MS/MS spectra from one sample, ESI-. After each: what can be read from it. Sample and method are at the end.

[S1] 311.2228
{"ms2": {"57.034": [2, "C3H5O-"], "59.014": [5, "C2H3O2-"], "97.030": [2, "C5H5O2-"], "97.066": [2, "C6H9O-"], "113.097": [7, "C7H13O-"], "121.103": [3, "C9H13-"], "139.113": [30, "C9H15O-"], "171.103": [38, "C9H15O3-"], "185.118": [2, "C10H17O3-"], "211.134": [6, "C12H19O3-"], "293.212": [30, "C18H29O3- (H2O lost)"], "294.215": 3, "311.223": [100, "precursor"]}}
Call: The ion is C18H31O4-. (p = 1.00). Collision energy 27.5.

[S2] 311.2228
{"ms2": {"57.034": [1, "C3H5O-"], "59.014": [3, "C2H3O2-"], "64.082": 1, "71.014": [1, "C3H3O2-"], "97.066": [1, "C6H9O-"], "123.082": [1, "C8H11O-"], "125.097": [4, "C8H13O-"], "127.113": [1, "C8H15O-"], "139.113": [1, "C9H15O-"], "141.092": [2, "C8H13O2-"], "141.128": [1, "C9H17O-"], "153.092": [1, "C9H13O2-"], "155.144": [2, "C10H19O-"], "157.123": [1, "C9H17O2-"], "171.103": [2, "C9H15O3-"], "181.160": [1, "C12H21O-"], "183.012": 1, "199.097": 1, "200.105": 3, "249.223": [3, "C17H29O- (CH2O3 lost)"], "251.114": 1, "265.217": 1, "267.232": 1, "275.202": [1, "C18H27O2- (2 H2O lost)"], "283.227": 1, "293.212": [9, "C18H29O3- (H2O lost)"], "294.215": 1, "311.223": [100, "precursor"]}}
Call: The ion is C18H31O4-. Likely class: Fatty Acyls. (p = 1.00). Collision energy 27.5.

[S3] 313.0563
{"ms2": {"71.014": [7, "C3H3O2-"], "115.004": [9, "C4H3O4-"], "133.014": [17, "C4H5O5-"], "135.045": [100, "C8H7O2-"], "153.056": [11, "C8H9O3-"], "197.046": [7, "C9H9O5-"]}}
Call: The ion is C13H13O9-. (p = 1.00). Collision energy 27.5.

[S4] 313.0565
{"ms2": {"71.014": [5, "C3H3O2-"], "115.004": [9, "C4H3O4-"], "133.014": [18, "C4H5O5-"], "135.045": [100, "C8H7O2-"], "197.046": [8, "C9H9O5-"]}}
Call: The ion is C13H13O9-. (p = 1.00). Collision energy 27.5.

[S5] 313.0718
{"ms2": {"121.030": [100, "C7H5O2-"], "181.066": [5, "C13H9O-"], "225.056": [7, "C14H9O3- (C3H4O3 lost)"], "313.072": [14, "precursor"]}}
Call: The ion is C17H13O6-. (p = 0.99). Collision energy 27.5.

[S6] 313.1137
{"ms2": {"59.014": [100, "C2H3O2-"], "71.014": [61, "C3H3O2-"], "72.993": [5, "C2HO3-"], "75.009": [4, "C2H3O3-"], "85.029": [11, "C4H5O2-"], "89.024": [79, "C3H5O3-"], "101.024": [39, "C4H5O3-"], "103.004": [5, "C3H3O4-"], "113.025": [24, "C5H5O3-"], "119.035": [33, "C4H7O4-"], "143.035": [6, "C6H7O4-"], "151.061": [34, "C5H11O5-"], "161.045": [7, "C6H9O5-"], "179.056": [24, "C6H11O6-"], "313.114": [51, "precursor"]}}
Call: Likely formula C11H22O10 ([M-H]-, ion C11H21O10-). (p = 1.00). Collision energy 27.5.
Possible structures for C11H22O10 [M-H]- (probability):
- OCC(O)C(O)C(O)COC1OC(CO)C(O)C(O)C1O (0.06)
- 4-O-(beta-Glucopyranosyl)-ribitol, OCC(O)C(O)C(CO)OC1OC(CO)C(O)C(O)C1O (0.04)
- something else (0.90)

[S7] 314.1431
{"ms2": {"83.050": [8, "C5H7O-"], "84.045": [18, "C4H6NO-"], "139.113": [100, "C9H15O-"], "162.023": [60, "C5H8NO3S-"]}}
Call: Likely formula C15H25NO4S ([M-H]-, ion C15H24NO4S-). (p = 0.98). Collision energy 27.5.
Possible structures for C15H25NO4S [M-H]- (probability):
- CCCCCC=CC(=O)CCSCC(NC(C)=O)C(=O)O (in silico) (0.12)
- something else (0.88)

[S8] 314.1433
{"ms2": {"83.050": [6, "C5H7O-"], "84.045": [26, "C4H6NO-"], "139.113": [66, "C9H15O-"], "162.023": [100, "C5H8NO3S-"]}}
Call: Likely formula C15H25NO4S ([M-H]-, ion C15H24NO4S-). Likely class: Carboxylic acids and derivatives. (p = 0.98). Collision energy 27.5.
Possible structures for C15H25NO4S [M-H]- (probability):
- CCCCCC=CC(=O)CCSCC(NC(C)=O)C(=O)O (in silico) (0.12)
- something else (0.88)

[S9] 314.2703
{"ms2": {"59.014": [3, "C2H3O2-"], "61.988": 1, "74.061": [1, "C3H8NO-"], "268.265": [2, "C17H34NO- (CH2O2 lost)"], "270.145": 1, "270.241": 1, "314.270": [100, "precursor"]}}
Call: The ion is C18H36NO3-. (p = 0.98). Collision energy 27.5.

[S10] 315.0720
{"ms2": {"108.022": [100, "C6H4O2-•"], "109.030": [41, "C6H5O2-"], "123.045": [7, "C7H7O2-"], "135.045": [18, "C8H7O2-"], "152.012": [68, "C7H4O4-•"], "153.019": [42, "C7H5O4-"], "153.056": [10, "C8H9O3-"], "315.072": [73, "precursor"]}}
Call: Likely formula C13H16O9 ([M-H]-, ion C13H15O9-). Likely class: Organooxygen compounds. (p = 0.98). Collision energy 27.5.
Possible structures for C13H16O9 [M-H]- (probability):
- gentisic acid 5-O-beta-glucoside, O=C(O)c1cc(OC2OC(CO)C(O)C(O)C2O)ccc1O (0.15)
- Protocatechuic acid 4-O-beta-glucoside, O=C(O)c1ccc(OC2OC(CO)C(O)C(O)C2O)c(O)c1 (0.04)
- 2,3-dihydroxybenzoic acid 3-O-glucoside, O=C(O)c1cccc(OC2OC(CO)C(O)C(O)C2O)c1O (0.03)
- 2,5-dihydroxybenzoic acid 2-O-glucoside, O=C(O)c1cc(O)ccc1OC1OC(CO)C(O)C(O)C1O (0.03)
- something else (0.75)

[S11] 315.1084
{"ms2": {"123.045": [74, "C7H7O2-"], "153.056": [100, "C8H9O3-"]}}
Call: The ion is C14H19O8-. Likely class: Organooxygen compounds. (p = 1.00). Collision energy 27.5.

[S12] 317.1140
{"ms2": {"106.066": [99, "C7H8N-"], "116.050": [4, "C8H6N-"], "138.056": [19, "C7H8NO2-"], "140.072": [14, "C7H10NO2-"], "150.056": [12, "C8H8NO2-"], "152.035": [43, "C7H6NO3-"], "166.051": [18, "C8H8NO3-"], "167.059": [100, "C8H9NO3-•"], "168.062": 5, "170.098": [4, "C12H12N-"], "186.129": [16, "C13H16N-"], "201.079": [19, "C12H11NO2-•"], "215.095": 9, "225.067": [5, "C13H9N2O2- (C3H8O3 lost)"], "226.074": 5, "230.118": [37, "C14H16NO2- (C2HNO3 lost)"], "240.090": 7, "255.114": [43, "C15H15N2O2- (CH2O3 lost)"], "256.117": 4, "273.125": [48, "C15H17N2O3- (CO2 lost)"], "274.104": 8, "299.104": [13, "C16H15N2O4- (H2O lost)"], "317.114": [62, "precursor"]}}
Call: Likely formula C16H18N2O5 ([M-H]-, ion C16H17N2O5-). (p = 0.90). Collision energy 27.5.

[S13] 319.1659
{"ms2": {"58.030": [8, "C2H4NO-"], "72.009": [5, "C2H2NO2-"], "82.066": [4, "C5H8N-"], "91.055": [14, "C7H7-"], "129.103": [88, "C6H13N2O-"], "147.045": [31, "C9H7O2-"], "153.103": [5, "C8H13N2O-"], "154.087": [14, "C8H12NO2-"], "164.072": [70, "C9H10NO2-"], "171.114": [58, "C8H15N2O2-"], "233.166": [40, "C14H21N2O- (C3H2O3 lost)"], "275.176": [6, "C16H23N2O2- (CO2 lost)"], "319.166": [100, "precursor"]}}
Call: The ion is C17H23N2O4-. (p = 1.00). Collision energy 27.5.

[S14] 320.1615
{"ms2": {"82.030": [4, "C4H4NO-"], "84.045": [3, "C4H6NO-"], "101.072": [2, "C4H9N2O-"], "109.041": [7, "C5H5N2O-"], "127.051": [52, "C5H7N2O2-"], "128.036": [11, "C5H6NO3-"], "145.062": [36, "C5H9N2O3-"], "146.061": [26, "C9H8NO-"], "147.045": [3, "C9H7O2-"], "172.076": [3, "C11H10NO-"], "186.092": [2, "C12H12NO-"], "213.103": [44, "C13H13N2O-"], "214.086": 3, "214.107": 3, "231.114": [31, "C13H15N2O2- (C3H7NO2 lost)"], "276.172": [2, "C15H22N3O2- (CO2 lost)"], "302.151": [35, "C16H20N3O3- (H2O lost)"], "320.161": [100, "precursor"]}}
Call: Likely formula C16H23N3O4 ([M-H]-, ion C16H22N3O4-). Likely class: Carboxylic acids and derivatives. (p = 1.00). Collision energy 27.5.
Possible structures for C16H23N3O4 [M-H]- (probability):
- CN(C)C(Cc1ccccc1)C(=O)NC(CCC(N)=O)C(=O)O (in silico) (0.16)
- something else (0.84)

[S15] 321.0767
{"ms2": {"129.035": [2, "C9H5O-"], "130.042": 3, "133.030": [4, "C8H5O2-"], "145.030": [3, "C9H5O2-"], "146.038": [8, "C9H6O2-•"], "147.045": [28, "C9H7O2-"], "159.045": [5, "C10H7O2-"], "161.024": [60, "C9H5O3-"], "174.032": [12, "C10H6O3-•"], "206.022": [7, "C10H6O5-•"], "250.063": [8, "C16H10O3-•"], "275.071": [4, "C18H11O3- (CH2O2 lost)"], "277.051": [4, "C17H9O4- (C2H4O lost)"], "289.051": 5, "303.066": [14, "C19H11O4- (H2O lost)"], "305.046": 4, "306.053": [23, "C18H10O5-•"], "319.061": 4, "321.077": [100, "precursor"]}}
Call: The ion is C19H13O5-. (p = 1.00). Collision energy 27.5.

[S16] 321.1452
{"ms2": {"59.014": [9, "C2H3O2-"], "71.014": [5, "C3H3O2-"], "84.045": [8, "C4H6NO-"], "85.029": [4, "C4H5O2-"], "87.009": [5, "C3H3O3-"], "97.066": [4, "C6H9O-"], "102.056": [72, "C4H8NO2-"], "103.055": [5, "C8H7-"], "128.035": [85, "C5H6NO3-"], "131.050": [6, "C9H7O-"], "146.046": [19, "C5H8NO4-"], "146.061": [26, "C9H8NO-"], "147.045": [32, "C9H7O2-"], "159.067": [5, "C7H11O4-"], "171.077": [3, "C7H11N2O3-"], "188.108": [37, "C12H14NO-"], "192.103": [39, "C11H14NO2-"], "232.097": 4, "259.145": 4, "277.155": 35, "303.133": 21, "321.145": [100, "precursor"]}}
Call: Likely formula C16H22N2O5 ([M-H]-, ion C16H21N2O5-). Likely class: Carboxylic acids and derivatives. (p = 0.99). Collision energy 27.5.
Possible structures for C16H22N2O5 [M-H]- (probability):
- CN(C)C(Cc1ccccc1)C(=O)NC(CCC(=O)O)C(=O)O (in silico) (0.19)
- something else (0.81)

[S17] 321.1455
{"ms2": {"59.014": [6, "C2H3O2-"], "84.045": [8, "C4H6NO-"], "102.056": [70, "C4H8NO2-"], "103.055": [5, "C8H7-"], "128.035": [87, "C5H6NO3-"], "131.050": [8, "C9H7O-"], "146.046": [18, "C5H8NO4-"], "146.061": [26, "C9H8NO-"], "147.045": [29, "C9H7O2-"], "171.077": [5, "C7H11N2O3-"], "188.108": [35, "C12H14NO-"], "192.103": [42, "C11H14NO2-"], "232.097": 4, "277.155": [36, "C15H21N2O3- (CO2 lost)"], "303.135": [21, "C16H19N2O4- (H2O lost)"], "321.145": [100, "precursor"]}}
Call: Likely formula C16H22N2O5 ([M-H]-, ion C16H21N2O5-). (p = 0.99). Collision energy 27.5.
Possible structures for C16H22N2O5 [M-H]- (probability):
- CN(C)C(Cc1ccccc1)C(=O)NC(CCC(=O)O)C(=O)O (in silico) (0.19)
- something else (0.81)

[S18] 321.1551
{"ms2": {"59.014": [100, "C2H3O2-"], "89.024": [4, "C3H5O3-"]}}
Call: Likely formula C14H26O8 ([M-H]-, ion C14H25O8-). (p = 0.71). Collision energy 27.5.

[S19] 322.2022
{"ms2": {"128.108": [6, "C7H14NO-"], "130.087": [100, "C6H12NO2-"], "322.202": [30, "precursor"]}}
Call: Likely formula C18H29NO4 ([M-H]-, ion C18H28NO4-). (p = 0.98). Collision energy 27.5.
Possible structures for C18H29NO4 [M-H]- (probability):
- JA-L-Ile, CCC=CCC1C(=O)CCC1CC(=O)NC(C(=O)O)C(C)CC (0.30)
- CCC=CCC1C(=O)CCC1CC(=O)NC(CC(C)C)C(=O)O (0.13)
- something else (0.57)

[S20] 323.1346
{"ms2": {"59.014": [100, "C2H3O2-"], "71.014": [13, "C3H3O2-"], "85.030": [7, "C4H5O2-"], "89.024": [7, "C3H5O3-"], "101.024": [10, "C4H5O3-"], "113.025": [7, "C5H5O3-"], "161.046": [8, "C6H9O5-"], "323.131": 8}}
Call: The ion is C13H23O9-. (p = 1.00). Collision energy 27.5.

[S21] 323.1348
{"ms2": {"59.014": [100, "C2H3O2-"], "71.014": [48, "C3H3O2-"], "85.029": [8, "C4H5O2-"], "89.025": [53, "C3H5O3-"], "95.014": [4, "C5H3O2-"], "101.024": [35, "C4H5O3-"], "113.025": [18, "C5H5O3-"], "119.035": [29, "C4H7O4-"], "323.135": [100, "precursor"]}}
Call: Likely formula C13H24O9 ([M-H]-, ion C13H23O9-). (p = 0.97). Collision energy 27.5.

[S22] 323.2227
{"ms2": {"59.014": [6, "C2H3O2-"], "261.223": [4, "C18H29O- (CH2O3 lost)"], "305.212": [100, "C19H29O3- (H2O lost)"], "306.216": 9, "323.222": [18, "precursor"]}}
Call: Likely formula C19H32O4 ([M-H]-, ion C19H31O4-). (p = 0.98). Collision energy 27.5.

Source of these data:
Organism listed for the study: Ficus carica
Acquired on: Q Exactive
Title: Reference metabolome of Ficus carica, several tissues, redundant spectra removed
